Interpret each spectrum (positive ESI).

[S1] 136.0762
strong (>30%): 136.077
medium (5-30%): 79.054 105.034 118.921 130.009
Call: Ion formula C8H10NO+; adduct and structure open. Confidence 0.97. Retention 1.7 min.

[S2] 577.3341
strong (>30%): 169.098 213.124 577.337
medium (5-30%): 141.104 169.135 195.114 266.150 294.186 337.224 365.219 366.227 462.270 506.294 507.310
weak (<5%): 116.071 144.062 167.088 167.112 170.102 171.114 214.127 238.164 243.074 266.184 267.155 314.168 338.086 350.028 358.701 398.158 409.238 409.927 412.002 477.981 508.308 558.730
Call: C28H45N6O7+; most likely C28H44N6O7 as [M+H]+. No structure assigned. Confidence 0.94. Retention 2.2 min.
Ranked candidates for C28H44N6O7 [M+H]+: CC(N)C(=O)N1CCCC1C(=O)N1CCCC1C(=O)NC(C(=O)N1CCCC1C(=O)N1CCCC1C(=O)O)C(C)C (in silico) (19%); something else (81%)

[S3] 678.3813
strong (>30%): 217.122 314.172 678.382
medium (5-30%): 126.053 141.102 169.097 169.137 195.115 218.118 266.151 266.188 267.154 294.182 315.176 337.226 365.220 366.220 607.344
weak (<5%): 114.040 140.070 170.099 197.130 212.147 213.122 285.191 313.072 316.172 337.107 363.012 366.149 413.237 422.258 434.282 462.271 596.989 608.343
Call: C32H52N7O9+; most likely C32H51N7O9 as [M+H]+. No structure assigned. Confidence 0.97. Retention 2.2 min.
Ranked candidates for C32H51N7O9 [M+H]+: CC(N)C(=O)N1CCCC1C(=O)N1CCCC1C(=O)NC(C(=O)N1CCCC1C(=O)N1CCCC1C(=O)NC(C(=O)O)C(C)O)C(C)C (in silico) (20%); something else (80%)

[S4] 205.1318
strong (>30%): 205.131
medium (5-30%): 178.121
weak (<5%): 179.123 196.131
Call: Ion formula C10H18N2NaO+; adduct and structure open. Confidence 0.94. Retention 3.0 min.

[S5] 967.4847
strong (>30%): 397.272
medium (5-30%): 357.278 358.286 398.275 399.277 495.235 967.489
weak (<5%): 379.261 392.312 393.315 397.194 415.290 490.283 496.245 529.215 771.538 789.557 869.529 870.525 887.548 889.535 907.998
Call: Ion formula C48H80NaO14S2+; adduct and structure open. Confidence 1.00. Retention 4.4 min.
Ranked candidates for C24H40O7S [2M+Na]+: CC(CCC(=O)O)C1CCC2C3CCC4CC(OS(=O)(=O)O)CCC4(C)C3CC(O)C12C (30%); Ursodeoxycholic acid 3-sulfate, CC(CCC(=O)O)C1CCC2C3C(O)CC4CC(OS(=O)(=O)O)CCC4(C)C3CCC12C (5%); something else (65%)

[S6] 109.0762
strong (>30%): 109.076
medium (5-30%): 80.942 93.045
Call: C6H9N2+; most likely C6H8N2 as [M+H]+. No structure assigned. Confidence 0.97. Retention 9.2 min.
Ranked candidates for C6H8N2 [M+H]+: 2,3-dimethylpyrazine, Cc1nccnc1C (10%); something else (90%)

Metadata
Organism or sample type: Homo sapiens
Mass spectrometer: impact
Time: day 0
Material: feces
Extract: ethanol-water (9:1)
Method: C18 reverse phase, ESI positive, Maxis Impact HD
Clinical group: healthy
Data set: Malawi Legume Study
